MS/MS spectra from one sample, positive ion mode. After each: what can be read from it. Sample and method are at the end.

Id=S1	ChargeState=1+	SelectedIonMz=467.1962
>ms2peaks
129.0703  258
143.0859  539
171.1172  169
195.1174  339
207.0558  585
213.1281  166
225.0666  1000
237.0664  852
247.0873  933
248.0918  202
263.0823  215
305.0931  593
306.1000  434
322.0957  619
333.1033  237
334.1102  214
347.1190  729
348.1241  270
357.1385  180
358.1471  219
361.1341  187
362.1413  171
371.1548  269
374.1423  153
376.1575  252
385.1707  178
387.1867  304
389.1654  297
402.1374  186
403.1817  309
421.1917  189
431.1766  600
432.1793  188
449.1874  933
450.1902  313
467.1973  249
Level 4: C29H26N2O4 | [M+H]+. Retention 21.7 min.
Fragment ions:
  129.0703: C10H9+
  143.0859: C11H11+
  171.1172: C13H15+
  195.1174: C15H15+
  207.0558: C13H7N2O+
  213.1281: C15H17O+
  225.0666: C13H9N2O2+
  237.0664: C14H9N2O2+
  247.0873: C16H11N2O+
  263.0823: C16H11N2O2+
  305.0931: C18H13N2O3+ loss of C11H14O
  306.1000: C18H14N2O3+•
  322.0957: C18H14N2O4+•
  333.1033: C23H13N2O+ loss of C6H14O3
  334.1102: C23H14N2O+•
  347.1190: C24H15N2O+ loss of C5H12O3
  357.1385: C26H17N2+ loss of C3H10O4
  358.1471: C26H18N2+•
  361.1341: C25H17N2O+ loss of C4H10O3
  362.1413: C25H18N2O+•
  371.1548: C27H19N2+ loss of C2H8O4
  374.1423: C26H18N2O+•
  376.1575: C26H20N2O+•
  385.1707: C28H21N2+ loss of CH6O4
  387.1867: C28H23N2+ loss of CH4O4
  389.1654: C27H21N2O+ loss of C2H6O3
  402.1374: C27H18N2O2+•
  403.1817: C28H23N2O+ loss of CH2O2 + H2O
  421.1917: C28H25N2O2+ loss of CH2O2
  431.1766: C29H23N2O2+ loss of 2 H2O
  449.1874: C29H25N2O3+ loss of H2O
  467.1973: C29H27N2O4+ (precursor)

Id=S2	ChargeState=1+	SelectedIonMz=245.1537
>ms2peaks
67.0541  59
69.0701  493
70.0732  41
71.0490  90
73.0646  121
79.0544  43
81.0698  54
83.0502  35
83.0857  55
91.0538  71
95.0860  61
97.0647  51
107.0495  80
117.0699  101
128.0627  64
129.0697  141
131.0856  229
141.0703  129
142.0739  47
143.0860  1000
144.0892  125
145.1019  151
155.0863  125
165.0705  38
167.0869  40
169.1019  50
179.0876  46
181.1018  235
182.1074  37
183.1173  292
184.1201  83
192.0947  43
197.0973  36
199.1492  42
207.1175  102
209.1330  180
Ion formula C16H21O2+; adduct and structure open. Retention 21.8 min.
Fragment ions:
  67.0541: C5H7+ loss of C11H14O2
  69.0701: C5H9+ loss of C11H12O2
  71.0490: C4H7O+ loss of C12H14O
  73.0646: C4H9O+ loss of C12H12O
  79.0544: C6H7+ loss of C10H14O2
  81.0698: C6H9+ loss of C10H12O2
  83.0857: C6H11+ loss of C10H10O2
  91.0538: C7H7+ loss of C9H14O2
  95.0860: C7H11+ loss of C9H10O2
  97.0647: C6H9O+ loss of C10H12O
  107.0495: C7H7O+ loss of C9H14O
  117.0699: C9H9+ loss of C7H12O2
  129.0697: C10H9+ loss of C6H12O2
  131.0856: C10H11+ loss of C6H10O2
  141.0703: C11H9+ loss of C5H12O2
  143.0860: C11H11+ loss of C5H10O2
  145.1019: C11H13+ loss of C5H8O2
  155.0863: C12H11+ loss of C4H10O2
  167.0869: C13H11+ loss of C3H10O2
  169.1019: C13H13+ loss of C3H8O2
  181.1018: C14H13+ loss of C2H8O2
  183.1173: C14H15+ loss of C2H6O2
  199.1492: C15H19+ loss of CH2O2
  209.1330: C16H17+ loss of 2 H2O

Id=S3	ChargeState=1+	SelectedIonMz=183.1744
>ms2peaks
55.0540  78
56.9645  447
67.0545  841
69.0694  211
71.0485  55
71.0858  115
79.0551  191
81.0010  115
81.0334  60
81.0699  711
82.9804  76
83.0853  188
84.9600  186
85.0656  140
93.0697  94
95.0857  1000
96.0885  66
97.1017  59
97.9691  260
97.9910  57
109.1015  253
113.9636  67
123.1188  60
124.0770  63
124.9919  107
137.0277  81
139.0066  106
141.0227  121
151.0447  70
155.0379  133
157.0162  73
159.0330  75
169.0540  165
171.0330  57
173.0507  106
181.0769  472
C12H23O+; most likely C12H22O as [M+H]+. No structure assigned. Retention 21.6 min.
Fragment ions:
  55.0540: C4H7+ loss of C8H16O
  67.0545: C5H7+ loss of C7H16O
  69.0694: C5H9+ loss of C7H14O
  71.0485: C4H7O+ loss of C8H16
  71.0858: C5H11+ loss of C7H12O
  79.0551: C6H7+ loss of C6H16O
  81.0699: C6H9+ loss of C6H14O
  83.0853: C6H11+ loss of C6H12O
  85.0656: C5H9O+ loss of C7H14
  93.0697: C7H9+ loss of C5H14O
  95.0857: C7H11+ loss of C5H12O
  97.1017: C7H13+ loss of C5H10O
  109.1015: C8H13+ loss of C4H10O

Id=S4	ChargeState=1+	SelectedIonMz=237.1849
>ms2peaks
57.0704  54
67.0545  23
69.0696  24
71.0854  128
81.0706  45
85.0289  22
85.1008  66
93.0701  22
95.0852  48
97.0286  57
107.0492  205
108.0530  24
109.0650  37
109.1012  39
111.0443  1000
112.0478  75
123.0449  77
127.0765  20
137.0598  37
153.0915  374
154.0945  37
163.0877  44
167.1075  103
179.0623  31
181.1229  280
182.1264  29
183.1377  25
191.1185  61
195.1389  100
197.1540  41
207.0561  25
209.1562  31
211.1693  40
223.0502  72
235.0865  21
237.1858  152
C15H25O2+; most likely C15H24O2 as [M+H]+. No structure assigned. Retention 22.0 min.
Fragment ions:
  57.0704: C4H9+ loss of C11H16O2
  71.0854: C5H11+ loss of C10H14O2
  81.0706: C6H9+ loss of C9H16O2
  85.1008: C6H13+ loss of C9H12O2
  95.0852: C7H11+ loss of C8H14O2
  97.0286: C5H5O2+ loss of C10H20
  107.0492: C7H7O+ loss of C8H18O
  111.0443: C6H7O2+ loss of C9H18
  123.0449: C7H7O2+ loss of C8H18
  153.0915: C9H13O2+ loss of C6H12
  167.1075: C10H15O2+ loss of C5H10
  181.1229: C11H17O2+ loss of C4H8
  195.1389: C12H19O2+ loss of C3H6
  197.1540: C12H21O2+ loss of C3H4
  237.1858: C15H25O2+ (precursor)

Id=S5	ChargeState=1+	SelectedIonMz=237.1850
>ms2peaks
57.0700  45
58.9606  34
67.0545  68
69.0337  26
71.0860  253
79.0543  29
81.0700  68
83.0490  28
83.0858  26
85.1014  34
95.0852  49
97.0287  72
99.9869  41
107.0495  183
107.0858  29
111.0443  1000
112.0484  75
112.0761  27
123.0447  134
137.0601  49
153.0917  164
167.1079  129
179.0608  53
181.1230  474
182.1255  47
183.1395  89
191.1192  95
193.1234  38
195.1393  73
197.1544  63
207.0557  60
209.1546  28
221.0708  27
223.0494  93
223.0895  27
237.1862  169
C15H25O2+; most likely C15H24O2 as [M+H]+. No structure assigned. Retention 22.0 min.
Fragment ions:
  57.0700: C4H9+ loss of C11H16O2
  67.0545: C5H7+ loss of C10H18O2
  71.0860: C5H11+ loss of C10H14O2
  81.0700: C6H9+ loss of C9H16O2
  95.0852: C7H11+ loss of C8H14O2
  97.0287: C5H5O2+ loss of C10H20
  107.0495: C7H7O+ loss of C8H18O
  111.0443: C6H7O2+ loss of C9H18
  123.0447: C7H7O2+ loss of C8H18
  137.0601: C8H9O2+ loss of C7H16
  153.0917: C9H13O2+ loss of C6H12
  167.1079: C10H15O2+ loss of C5H10
  181.1230: C11H17O2+ loss of C4H8
  195.1393: C12H19O2+ loss of C3H6
  197.1544: C12H21O2+ loss of C3H4
  237.1862: C15H25O2+ (precursor)

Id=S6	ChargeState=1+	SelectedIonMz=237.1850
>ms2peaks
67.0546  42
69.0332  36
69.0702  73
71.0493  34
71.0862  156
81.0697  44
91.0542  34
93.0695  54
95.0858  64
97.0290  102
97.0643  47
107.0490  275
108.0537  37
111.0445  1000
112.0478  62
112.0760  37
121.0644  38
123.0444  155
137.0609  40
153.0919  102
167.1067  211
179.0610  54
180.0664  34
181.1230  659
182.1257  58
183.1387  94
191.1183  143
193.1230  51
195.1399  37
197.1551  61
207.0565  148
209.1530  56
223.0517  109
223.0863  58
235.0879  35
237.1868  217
C15H25O2+; most likely C15H24O2 as [M+H]+. No structure assigned. Retention 22.0 min.
Fragment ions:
  67.0546: C5H7+ loss of C10H18O2
  69.0702: C5H9+ loss of C10H16O2
  71.0862: C5H11+ loss of C10H14O2
  81.0697: C6H9+ loss of C9H16O2
  93.0695: C7H9+ loss of C8H16O2
  95.0858: C7H11+ loss of C8H14O2
  97.0290: C5H5O2+ loss of C10H20
  97.0643: C6H9O+ loss of C9H16O
  107.0490: C7H7O+ loss of C8H18O
  111.0445: C6H7O2+ loss of C9H18
  123.0444: C7H7O2+ loss of C8H18
  137.0609: C8H9O2+ loss of C7H16
  153.0919: C9H13O2+ loss of C6H12
  167.1067: C10H15O2+ loss of C5H10
  181.1230: C11H17O2+ loss of C4H8
  183.1387: C11H19O2+ loss of C4H6
  193.1230: C12H17O2+ loss of C3H8
  197.1551: C12H21O2+ loss of C3H4
  237.1868: C15H25O2+ (precursor)

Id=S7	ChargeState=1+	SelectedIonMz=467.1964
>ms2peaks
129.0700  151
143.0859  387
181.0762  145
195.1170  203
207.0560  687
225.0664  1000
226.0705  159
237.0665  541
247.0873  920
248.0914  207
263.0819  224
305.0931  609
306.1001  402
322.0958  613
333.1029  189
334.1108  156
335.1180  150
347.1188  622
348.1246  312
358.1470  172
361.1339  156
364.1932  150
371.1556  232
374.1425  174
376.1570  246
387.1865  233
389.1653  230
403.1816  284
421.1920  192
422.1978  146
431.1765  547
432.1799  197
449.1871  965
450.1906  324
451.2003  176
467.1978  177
Best formula C29H26N2O4 as [M+H]+; not identified further. Retention 21.7 min.
Fragment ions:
  129.0700: C10H9+
  143.0859: C11H11+
  181.0762: C12H9N2+
  195.1170: C15H15+
  207.0560: C13H7N2O+
  225.0664: C13H9N2O2+
  237.0665: C14H9N2O2+
  247.0873: C16H11N2O+
  263.0819: C16H11N2O2+
  305.0931: C18H13N2O3+ loss of C11H14O
  306.1001: C18H14N2O3+•
  322.0958: C18H14N2O4+•
  333.1029: C23H13N2O+ loss of C6H14O3
  334.1108: C23H14N2O+•
  335.1180: C23H15N2O+ loss of C6H12O3
  347.1188: C24H15N2O+ loss of C5H12O3
  348.1246: C21H18NO4+ loss of C8H9N
  358.1470: C26H18N2+•
  361.1339: C25H17N2O+ loss of C4H10O3
  364.1932: C26H24N2+•
  371.1556: C27H19N2+ loss of C2H8O4
  374.1425: C26H18N2O+•
  376.1570: C26H20N2O+•
  387.1865: C28H23N2+ loss of CH4O4
  389.1653: C27H21N2O+ loss of C2H6O3
  403.1816: C28H23N2O+ loss of CH2O2 + H2O
  421.1920: C28H25N2O2+ loss of CH2O2
  431.1765: C29H23N2O2+ loss of 2 H2O
  449.1871: C29H25N2O3+ loss of H2O
  467.1978: C29H27N2O4+ (precursor)

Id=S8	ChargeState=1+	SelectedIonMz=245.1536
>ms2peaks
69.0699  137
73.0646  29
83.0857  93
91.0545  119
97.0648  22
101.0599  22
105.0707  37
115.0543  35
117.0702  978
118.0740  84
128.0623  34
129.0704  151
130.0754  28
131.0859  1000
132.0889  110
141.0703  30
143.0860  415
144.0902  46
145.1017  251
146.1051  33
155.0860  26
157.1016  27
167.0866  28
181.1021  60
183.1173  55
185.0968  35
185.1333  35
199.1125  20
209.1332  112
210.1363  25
Ion formula C16H21O2+; adduct and structure open. Retention 22.1 min.
Fragment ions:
  69.0699: C5H9+ loss of C11H12O2
  83.0857: C6H11+ loss of C10H10O2
  91.0545: C7H7+ loss of C9H14O2
  117.0702: C9H9+ loss of C7H12O2
  129.0704: C10H9+ loss of C6H12O2
  131.0859: C10H11+ loss of C6H10O2
  143.0860: C11H11+ loss of C5H10O2
  145.1017: C11H13+ loss of C5H8O2
  181.1021: C14H13+ loss of C2H8O2
  183.1173: C14H15+ loss of C2H6O2
  209.1332: C16H17+ loss of 2 H2O

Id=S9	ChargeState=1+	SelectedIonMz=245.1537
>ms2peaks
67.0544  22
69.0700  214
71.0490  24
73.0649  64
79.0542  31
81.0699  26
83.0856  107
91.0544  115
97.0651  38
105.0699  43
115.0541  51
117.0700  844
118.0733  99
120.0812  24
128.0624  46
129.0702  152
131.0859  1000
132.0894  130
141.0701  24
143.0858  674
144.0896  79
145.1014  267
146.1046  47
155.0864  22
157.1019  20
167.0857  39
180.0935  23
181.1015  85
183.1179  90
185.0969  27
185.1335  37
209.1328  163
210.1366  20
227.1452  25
Ion formula C16H21O2+; adduct and structure open. Retention 22.1 min.
Fragment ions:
  69.0700: C5H9+ loss of C11H12O2
  73.0649: C4H9O+ loss of C12H12O
  83.0856: C6H11+ loss of C10H10O2
  91.0544: C7H7+ loss of C9H14O2
  105.0699: C8H9+ loss of C8H12O2
  115.0541: C9H7+ loss of C7H14O2
  117.0700: C9H9+ loss of C7H12O2
  129.0702: C10H9+ loss of C6H12O2
  131.0859: C10H11+ loss of C6H10O2
  143.0858: C11H11+ loss of C5H10O2
  145.1014: C11H13+ loss of C5H8O2
  181.1015: C14H13+ loss of C2H8O2
  183.1179: C14H15+ loss of C2H6O2
  209.1328: C16H17+ loss of 2 H2O

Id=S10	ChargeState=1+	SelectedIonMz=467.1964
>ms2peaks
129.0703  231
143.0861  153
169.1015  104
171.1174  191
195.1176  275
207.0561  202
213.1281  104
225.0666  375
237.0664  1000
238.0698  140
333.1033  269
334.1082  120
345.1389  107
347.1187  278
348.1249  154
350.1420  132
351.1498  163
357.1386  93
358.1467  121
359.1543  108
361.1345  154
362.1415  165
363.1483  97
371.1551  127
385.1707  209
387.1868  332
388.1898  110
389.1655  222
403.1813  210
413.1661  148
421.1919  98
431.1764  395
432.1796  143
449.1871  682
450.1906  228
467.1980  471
C29H27N2O4+ fits the precursor and fragments; [M+H]+ of C29H26N2O4. Structure not assigned. Retention 21.8 min.
Fragment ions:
  129.0703: C10H9+
  143.0861: C11H11+
  169.1015: C13H13+
  171.1174: C13H15+
  195.1176: C15H15+
  207.0561: C13H7N2O+
  213.1281: C15H17O+
  225.0666: C13H9N2O2+
  237.0664: C14H9N2O2+
  333.1033: C23H13N2O+ loss of C6H14O3
  345.1389: C25H17N2+ loss of C4H10O4
  347.1187: C24H15N2O+ loss of C5H12O3
  348.1249: C21H18NO4+ loss of C8H9N
  350.1420: C24H18N2O+•
  351.1498: C24H19N2O+ loss of C5H8O3
  357.1386: C26H17N2+ loss of C3H10O4
  358.1467: C26H18N2+•
  359.1543: C26H19N2+ loss of C3H8O4
  361.1345: C25H17N2O+ loss of C4H10O3
  362.1415: C25H18N2O+•
  371.1551: C27H19N2+ loss of C2H8O4
  385.1707: C28H21N2+ loss of CH6O4
  387.1868: C28H23N2+ loss of CH4O4
  389.1655: C27H21N2O+ loss of C2H6O3
  403.1813: C28H23N2O+ loss of CH2O2 + H2O
  413.1661: C29H21N2O+ loss of 3 H2O
  421.1919: C28H25N2O2+ loss of CH2O2
  431.1764: C29H23N2O2+ loss of 2 H2O
  449.1871: C29H25N2O3+ loss of H2O
  467.1980: C29H27N2O4+ (precursor)

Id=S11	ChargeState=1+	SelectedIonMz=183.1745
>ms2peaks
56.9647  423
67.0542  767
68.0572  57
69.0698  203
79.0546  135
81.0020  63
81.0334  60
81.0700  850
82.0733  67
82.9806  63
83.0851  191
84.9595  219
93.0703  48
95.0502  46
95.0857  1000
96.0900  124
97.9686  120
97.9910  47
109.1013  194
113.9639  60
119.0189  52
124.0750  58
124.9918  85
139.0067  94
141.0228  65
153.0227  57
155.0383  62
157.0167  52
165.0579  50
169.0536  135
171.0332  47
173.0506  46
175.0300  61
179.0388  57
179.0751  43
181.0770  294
C12H23O+; most likely C12H22O as [M+H]+. No structure assigned. Retention 21.5 min.
Fragment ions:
  67.0542: C5H7+ loss of C7H16O
  69.0698: C5H9+ loss of C7H14O
  79.0546: C6H7+ loss of C6H16O
  81.0700: C6H9+ loss of C6H14O
  83.0851: C6H11+ loss of C6H12O
  93.0703: C7H9+ loss of C5H14O
  95.0857: C7H11+ loss of C5H12O
  109.1013: C8H13+ loss of C4H10O

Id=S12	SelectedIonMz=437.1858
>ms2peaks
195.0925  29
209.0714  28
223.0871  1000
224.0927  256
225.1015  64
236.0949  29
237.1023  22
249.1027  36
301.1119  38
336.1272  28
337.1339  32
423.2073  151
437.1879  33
Not annotated. Retention 22.1 min.

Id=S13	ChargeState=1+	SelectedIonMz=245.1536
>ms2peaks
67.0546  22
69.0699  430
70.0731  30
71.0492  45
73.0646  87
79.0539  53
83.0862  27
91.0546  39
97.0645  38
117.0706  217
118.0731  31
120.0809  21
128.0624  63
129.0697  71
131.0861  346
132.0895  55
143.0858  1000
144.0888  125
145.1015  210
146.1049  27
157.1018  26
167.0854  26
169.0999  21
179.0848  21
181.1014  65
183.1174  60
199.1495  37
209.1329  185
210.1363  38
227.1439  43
Ion formula C16H21O2+; adduct and structure open. Retention 22.1 min.
Fragment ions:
  69.0699: C5H9+ loss of C11H12O2
  71.0492: C4H7O+ loss of C12H14O
  73.0646: C4H9O+ loss of C12H12O
  79.0539: C6H7+ loss of C10H14O2
  117.0706: C9H9+ loss of C7H12O2
  129.0697: C10H9+ loss of C6H12O2
  131.0861: C10H11+ loss of C6H10O2
  143.0858: C11H11+ loss of C5H10O2
  145.1015: C11H13+ loss of C5H8O2
  181.1014: C14H13+ loss of C2H8O2
  183.1174: C14H15+ loss of C2H6O2
  209.1329: C16H17+ loss of 2 H2O
  227.1439: C16H19O+ loss of H2O

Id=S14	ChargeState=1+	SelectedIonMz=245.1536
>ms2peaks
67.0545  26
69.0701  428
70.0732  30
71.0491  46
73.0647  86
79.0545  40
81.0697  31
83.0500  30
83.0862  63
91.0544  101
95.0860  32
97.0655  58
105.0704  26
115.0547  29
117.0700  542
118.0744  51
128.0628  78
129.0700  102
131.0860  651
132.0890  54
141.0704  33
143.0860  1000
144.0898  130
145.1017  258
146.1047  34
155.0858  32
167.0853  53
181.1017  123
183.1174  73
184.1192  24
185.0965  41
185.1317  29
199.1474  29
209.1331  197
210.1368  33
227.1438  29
Ion formula C16H21O2+; adduct and structure open. Retention 22.1 min.
Fragment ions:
  69.0701: C5H9+ loss of C11H12O2
  71.0491: C4H7O+ loss of C12H14O
  73.0647: C4H9O+ loss of C12H12O
  79.0545: C6H7+ loss of C10H14O2
  83.0862: C6H11+ loss of C10H10O2
  91.0544: C7H7+ loss of C9H14O2
  97.0655: C6H9O+ loss of C10H12O
  117.0700: C9H9+ loss of C7H12O2
  129.0700: C10H9+ loss of C6H12O2
  131.0860: C10H11+ loss of C6H10O2
  143.0860: C11H11+ loss of C5H10O2
  145.1017: C11H13+ loss of C5H8O2
  167.0853: C13H11+ loss of C3H10O2
  181.1017: C14H13+ loss of C2H8O2
  183.1174: C14H15+ loss of C2H6O2
  185.0965: C13H13O+ loss of C3H8O
  209.1331: C16H17+ loss of 2 H2O

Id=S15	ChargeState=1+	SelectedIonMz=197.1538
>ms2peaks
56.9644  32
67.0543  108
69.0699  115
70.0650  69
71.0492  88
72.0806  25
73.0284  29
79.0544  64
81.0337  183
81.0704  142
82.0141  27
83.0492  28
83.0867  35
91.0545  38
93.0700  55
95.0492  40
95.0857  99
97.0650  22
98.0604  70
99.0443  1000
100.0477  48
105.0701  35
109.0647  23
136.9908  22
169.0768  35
C12H21O2+; most likely C12H20O2 as [M+H]+. No structure assigned. Retention 21.6 min.
Fragment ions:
  67.0543: C5H7+ loss of C7H14O2
  69.0699: C5H9+ loss of C7H12O2
  71.0492: C4H7O+ loss of C8H14O
  79.0544: C6H7+ loss of C6H14O2
  81.0337: C5H5O+ loss of C7H16O
  81.0704: C6H9+ loss of C6H12O2
  93.0700: C7H9+ loss of C5H12O2
  95.0857: C7H11+ loss of C5H10O2
  99.0443: C5H7O2+ loss of C7H14

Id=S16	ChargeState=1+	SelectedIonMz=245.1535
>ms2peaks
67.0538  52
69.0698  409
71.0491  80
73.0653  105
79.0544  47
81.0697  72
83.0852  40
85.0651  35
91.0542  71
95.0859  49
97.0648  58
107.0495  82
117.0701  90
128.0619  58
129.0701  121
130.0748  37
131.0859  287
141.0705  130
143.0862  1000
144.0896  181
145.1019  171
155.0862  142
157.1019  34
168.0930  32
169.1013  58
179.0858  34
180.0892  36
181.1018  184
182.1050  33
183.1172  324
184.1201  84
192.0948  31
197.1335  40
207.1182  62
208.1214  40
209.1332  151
Ion formula C16H21O2+; adduct and structure open. Retention 21.8 min.
Fragment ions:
  67.0538: C5H7+ loss of C11H14O2
  69.0698: C5H9+ loss of C11H12O2
  71.0491: C4H7O+ loss of C12H14O
  73.0653: C4H9O+ loss of C12H12O
  79.0544: C6H7+ loss of C10H14O2
  81.0697: C6H9+ loss of C10H12O2
  91.0542: C7H7+ loss of C9H14O2
  95.0859: C7H11+ loss of C9H10O2
  97.0648: C6H9O+ loss of C10H12O
  107.0495: C7H7O+ loss of C9H14O
  117.0701: C9H9+ loss of C7H12O2
  129.0701: C10H9+ loss of C6H12O2
  131.0859: C10H11+ loss of C6H10O2
  141.0705: C11H9+ loss of C5H12O2
  143.0862: C11H11+ loss of C5H10O2
  145.1019: C11H13+ loss of C5H8O2
  155.0862: C12H11+ loss of C4H10O2
  169.1013: C13H13+ loss of C3H8O2
  181.1018: C14H13+ loss of C2H8O2
  183.1172: C14H15+ loss of C2H6O2
  197.1335: C15H17+ loss of CH4O2
  209.1332: C16H17+ loss of 2 H2O

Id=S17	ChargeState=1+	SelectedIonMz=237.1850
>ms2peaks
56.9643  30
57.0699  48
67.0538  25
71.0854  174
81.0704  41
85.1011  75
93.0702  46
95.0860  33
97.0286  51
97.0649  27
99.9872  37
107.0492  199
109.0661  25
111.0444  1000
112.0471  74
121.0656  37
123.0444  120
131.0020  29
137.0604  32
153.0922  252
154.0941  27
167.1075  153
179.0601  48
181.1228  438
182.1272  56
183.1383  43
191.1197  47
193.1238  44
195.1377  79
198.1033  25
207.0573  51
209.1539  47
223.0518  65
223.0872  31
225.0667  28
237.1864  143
C15H25O2+; most likely C15H24O2 as [M+H]+. No structure assigned. Retention 22.0 min.
Fragment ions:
  57.0699: C4H9+ loss of C11H16O2
  71.0854: C5H11+ loss of C10H14O2
  81.0704: C6H9+ loss of C9H16O2
  85.1011: C6H13+ loss of C9H12O2
  93.0702: C7H9+ loss of C8H16O2
  97.0286: C5H5O2+ loss of C10H20
  107.0492: C7H7O+ loss of C8H18O
  111.0444: C6H7O2+ loss of C9H18
  123.0444: C7H7O2+ loss of C8H18
  153.0922: C9H13O2+ loss of C6H12
  167.1075: C10H15O2+ loss of C5H10
  181.1228: C11H17O2+ loss of C4H8
  183.1383: C11H19O2+ loss of C4H6
  195.1377: C12H19O2+ loss of C3H6
  209.1539: C13H21O2+ loss of C2H4
  237.1864: C15H25O2+ (precursor)

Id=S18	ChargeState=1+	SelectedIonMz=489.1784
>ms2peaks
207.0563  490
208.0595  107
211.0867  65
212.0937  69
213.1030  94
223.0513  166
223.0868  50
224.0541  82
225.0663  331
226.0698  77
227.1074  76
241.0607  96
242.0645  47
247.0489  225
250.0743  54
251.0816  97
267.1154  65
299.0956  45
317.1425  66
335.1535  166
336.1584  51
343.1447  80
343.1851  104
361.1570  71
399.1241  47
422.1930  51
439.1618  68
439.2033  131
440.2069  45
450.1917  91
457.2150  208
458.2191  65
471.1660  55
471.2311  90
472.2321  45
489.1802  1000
Formula only (level 4): C21H22F2N8O4, [M+H]+. Retention 21.9 min.

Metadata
Organism: Pseudomonas aurantiaca
Instrument: maXis
Preparation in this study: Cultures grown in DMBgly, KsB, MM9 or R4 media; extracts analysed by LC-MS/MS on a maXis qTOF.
Strain: PB-St2
Medium: KsB
Project: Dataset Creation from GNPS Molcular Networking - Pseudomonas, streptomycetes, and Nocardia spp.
